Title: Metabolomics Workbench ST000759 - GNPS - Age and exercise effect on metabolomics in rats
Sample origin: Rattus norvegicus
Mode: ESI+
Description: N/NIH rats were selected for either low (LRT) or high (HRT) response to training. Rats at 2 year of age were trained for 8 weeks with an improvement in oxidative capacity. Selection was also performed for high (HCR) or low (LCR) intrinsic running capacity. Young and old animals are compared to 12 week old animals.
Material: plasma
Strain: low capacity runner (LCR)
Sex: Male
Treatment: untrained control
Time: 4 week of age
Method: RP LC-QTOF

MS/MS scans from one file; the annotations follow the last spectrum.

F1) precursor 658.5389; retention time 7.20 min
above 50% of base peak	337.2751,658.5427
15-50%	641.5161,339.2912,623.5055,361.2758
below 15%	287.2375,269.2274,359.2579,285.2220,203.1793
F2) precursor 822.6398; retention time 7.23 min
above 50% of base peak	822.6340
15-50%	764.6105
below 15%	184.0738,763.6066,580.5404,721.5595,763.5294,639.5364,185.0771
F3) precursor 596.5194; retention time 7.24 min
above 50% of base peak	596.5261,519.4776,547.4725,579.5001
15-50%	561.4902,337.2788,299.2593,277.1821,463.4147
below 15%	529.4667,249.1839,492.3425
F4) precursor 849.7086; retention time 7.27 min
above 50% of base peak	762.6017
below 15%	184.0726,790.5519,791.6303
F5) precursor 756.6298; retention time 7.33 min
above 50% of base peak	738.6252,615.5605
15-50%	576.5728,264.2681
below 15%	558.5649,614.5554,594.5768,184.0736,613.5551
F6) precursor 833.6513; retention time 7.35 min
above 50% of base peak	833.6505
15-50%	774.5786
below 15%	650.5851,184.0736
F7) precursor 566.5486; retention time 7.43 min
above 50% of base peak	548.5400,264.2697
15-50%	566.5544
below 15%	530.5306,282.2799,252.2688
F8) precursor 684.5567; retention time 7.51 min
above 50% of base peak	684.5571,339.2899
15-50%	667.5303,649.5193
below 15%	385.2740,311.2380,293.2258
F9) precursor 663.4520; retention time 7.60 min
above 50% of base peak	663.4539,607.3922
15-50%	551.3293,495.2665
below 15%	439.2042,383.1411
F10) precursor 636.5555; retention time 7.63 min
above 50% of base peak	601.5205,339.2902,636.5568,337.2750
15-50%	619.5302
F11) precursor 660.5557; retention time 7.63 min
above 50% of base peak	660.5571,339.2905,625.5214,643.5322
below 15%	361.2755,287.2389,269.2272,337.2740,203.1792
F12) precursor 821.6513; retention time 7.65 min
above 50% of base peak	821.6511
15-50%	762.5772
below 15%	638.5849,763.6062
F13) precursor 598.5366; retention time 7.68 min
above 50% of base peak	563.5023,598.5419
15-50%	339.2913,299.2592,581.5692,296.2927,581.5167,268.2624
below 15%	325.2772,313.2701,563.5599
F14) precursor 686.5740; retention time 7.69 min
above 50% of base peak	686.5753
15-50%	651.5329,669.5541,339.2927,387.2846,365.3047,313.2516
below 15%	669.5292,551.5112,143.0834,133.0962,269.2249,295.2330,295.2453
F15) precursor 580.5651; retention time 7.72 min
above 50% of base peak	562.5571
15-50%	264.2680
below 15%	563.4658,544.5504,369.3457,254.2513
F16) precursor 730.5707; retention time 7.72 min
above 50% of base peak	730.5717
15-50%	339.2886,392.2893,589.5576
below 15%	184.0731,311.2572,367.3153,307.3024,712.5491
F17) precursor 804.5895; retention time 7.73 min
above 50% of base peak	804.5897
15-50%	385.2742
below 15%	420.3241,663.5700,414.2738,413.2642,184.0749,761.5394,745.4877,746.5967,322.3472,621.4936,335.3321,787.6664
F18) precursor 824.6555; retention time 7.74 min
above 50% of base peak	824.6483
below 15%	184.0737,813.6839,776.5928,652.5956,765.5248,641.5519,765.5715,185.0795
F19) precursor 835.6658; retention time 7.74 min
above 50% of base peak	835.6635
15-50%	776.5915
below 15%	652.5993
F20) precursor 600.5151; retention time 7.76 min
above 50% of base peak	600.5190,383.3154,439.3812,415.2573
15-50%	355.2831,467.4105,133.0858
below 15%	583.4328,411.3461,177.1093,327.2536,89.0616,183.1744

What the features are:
F1 (658.5389): DG 38:6, C41H68O5, [M+NH4]+; diacylglycerol by its class-specific fragments.
Peak formulas, by exact mass: 658.5427 = C41H72NO5+ (precursor); 641.5161 = C41H69O5+; 623.5055 = C41H67O4+; 361.2758 = C23H37O3+; 359.2579 = C23H35O3+; 339.2912 = C21H39O3+; 337.2751 = C21H37O3+; 287.2375 = C20H31O+; 285.2220 = C20H29O+; 269.2274 = C20H29+; 203.1793 = C15H23+
F2 (822.6398): Lipid: PC O-40:5 (C48H88NO7P, [M+H]+).
Peak formulas, by exact mass: 822.6340 = C48H89NO7P+ (precursor); 763.6066 = C46H84O6P+; 721.5595 = C43H78O6P+; 184.0738 = C5H15NO4P+
F3 (596.5194): Ion C36H70NO5+, likely [M+NH4]+ of C36H66O5; structure open. Class: Glycerolipids. Estimated probability 0.98.
Peak formulas, by exact mass: 596.5261 = C36H70NO5+ (precursor); 579.5001 = C36H67O5+; 561.4902 = C36H65O4+; 547.4725 = C35H63O4+; 529.4667 = C35H61O3+; 519.4776 = C34H63O3+; 463.4147 = C30H55O3+; 299.2593 = C18H35O3+; 277.1821 = C17H25O3+; 249.1839 = C16H25O2+
F4 (849.7086): The ion is C47H98N2O8P+.
Peak formulas, by exact mass: 791.6303 = C43H88N2O8P+; 762.6017 = C42H85NO8P+; 184.0726 = C5H15NO4P+
F5 (756.6298): C44H85NO8, [M+H]+: HexCer 18:1;O2/20:0 or an isomer (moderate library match). Compound class: hexosylceramide.
Peak formulas, by exact mass: 738.6252 = C44H84NO7+; 615.5605 = C37H75O6+; 558.5649 = C38H72NO+; 264.2681 = C18H34N+
F6 (833.6513): [M+Na]+ of SM 42:3;O2, C47H91N2O6P. Estimated probability 1.00.
Peak formulas, by exact mass: 833.6505 = C47H91N2NaO6P+ (precursor); 774.5786 = C44H82NNaO6P+
F7 (566.5486): [M+H]+ of Cer 18:1;O2/18:0, C36H71NO3 (rule-based lipid annotation).
Peak formulas, by exact mass: 566.5544 = C36H72NO3+ (precursor); 548.5400 = C36H70NO2+; 530.5306 = C36H68NO+; 282.2799 = C18H36NO+; 264.2697 = C18H34N+; 252.2688 = C17H34N+
F8 (684.5567): Head-group and chain ions give diacylglycerol: DG 18:1_22:6, C43H70O5, [M+NH4]+.
Peak formulas, by exact mass: 684.5571 = C43H74NO5+ (precursor); 667.5303 = C43H71O5+; 649.5193 = C43H69O4+; 385.2740 = C25H37O3+; 339.2899 = C21H39O3+; 311.2380 = C22H31O+; 293.2258 = C22H29+
F9 (663.4520): C42H63O4P, seen as [M+H]+. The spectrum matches Tris(2,4-di-tert-butylphenyl)phosphate, CC(C)(C)c1ccc(OP(=O)(Oc2ccc(C(C)(C)C)cc2C(C)(C)C)Oc2ccc(C(C)(C)C)cc2C(C)(C)C)c(C(C)(C)C)c1 (MSI level 2). (Organic phosphoric acids and derivatives).
Peak formulas, by exact mass: 663.4539 = C42H64O4P+ (precursor); 607.3922 = C38H56O4P+; 551.3293 = C34H48O4P+; 495.2665 = C30H40O4P+; 439.2042 = C26H32O4P+; 383.1411 = C22H24O4P+
F10 (636.5555): Lipid: DG 18:1_18:2 (C39H70O5, [M+NH4]+).
Peak formulas, by exact mass: 636.5568 = C39H74NO5+ (precursor); 619.5302 = C39H71O5+; 601.5205 = C39H69O4+; 339.2902 = C21H39O3+; 337.2750 = C21H37O3+
F11 (660.5557): [M+NH4]+ of DG 18:1_20:4, C41H70O5 (rule-based lipid annotation). Chain lengths come from the fragments; sn-positions and double-bond positions are open.
Peak formulas, by exact mass: 660.5571 = C41H74NO5+ (precursor); 643.5322 = C41H71O5+; 625.5214 = C41H69O4+; 361.2755 = C23H37O3+; 339.2905 = C21H39O3+; 337.2740 = C21H37O3+; 287.2389 = C20H31O+; 269.2272 = C20H29+; 203.1792 = C15H23+
F12 (821.6513): Ion C46H91N2NaO6P+, likely [M+Na]+ of C46H91N2O6P; structure open. Class: Sphingolipids. Estimated probability 0.99.
Peak formulas, by exact mass: 821.6511 = C46H91N2NaO6P+ (precursor); 763.6062 = C43H85N2NaO5P+; 762.5772 = C43H82NNaO6P+
F13 (598.5366): Ion C36H72NO5+, likely [M+NH4]+ of C36H68O5; structure open. Class: Glycerolipids. Estimated probability 0.97.
Peak formulas, by exact mass: 598.5419 = C36H72NO5+ (precursor); 581.5167 = C36H69O5+; 563.5023 = C36H67O4+; 339.2913 = C21H39O3+; 299.2592 = C18H35O3+; 268.2624 = C17H34NO+
F14 (686.5740): The ion is C43H76NO5+. Class: Glycerolipids.
Peak formulas, by exact mass: 686.5753 = C43H76NO5+ (precursor); 651.5329 = C43H71O4+; 365.3047 = C23H41O3+; 313.2516 = C22H33O+; 295.2453 = C22H31+; 269.2249 = C20H29+
F15 (580.5651): Level 3: Cer 18:1;O2/19:0 | C37H73NO3 | [M+H]+.
Peak formulas, by exact mass: 562.5571 = C37H72NO2+; 544.5504 = C37H70NO+; 264.2680 = C18H34N+
F16 (730.5707): The ion is C41H81NO7P+. Class: Glycerophospholipids. Estimated probability 1.00.
Peak formulas, by exact mass: 730.5717 = C41H81NO7P+ (precursor); 589.5576 = C39H73O3+; 339.2886 = C21H39O3+; 311.2572 = C19H35O3+; 307.3024 = C21H39O+; 184.0731 = C5H15NO4P+
F17 (804.5895): The ion is C47H83NO7P+. Class: Glycerophospholipids. Estimated probability 0.95.
Peak formulas, by exact mass: 804.5897 = C47H83NO7P+ (precursor); 621.4936 = C41H65O4+; 335.3321 = C23H43O+; 322.3472 = C22H44N+
F18 (824.6555): [M+H]+ of PC O-40:4, C48H90NO7P (rule-based lipid annotation).
Peak formulas, by exact mass: 824.6483 = C48H91NO7P+ (precursor); 776.5928 = C46H83NO6P+; 641.5519 = C42H73O4+; 184.0737 = C5H15NO4P+
F19 (835.6658): [M+Na]+ of SM 42:2;O2, C47H93N2O6P.
Peak formulas, by exact mass: 835.6635 = C47H93N2NaO6P+ (precursor); 776.5915 = C44H84NNaO6P+
F20 (600.5151): Best ion formula, uncertain: C35H70NO6+.
Peak formulas, by exact mass: 600.5190 = C35H70NO6+ (precursor); 467.4105 = C29H55O4+; 439.3812 = C27H51O4+; 411.3461 = C25H47O4+; 383.3154 = C23H43O4+; 355.2831 = C21H39O4+; 327.2536 = C19H35O4+; 183.1744 = C12H23O+
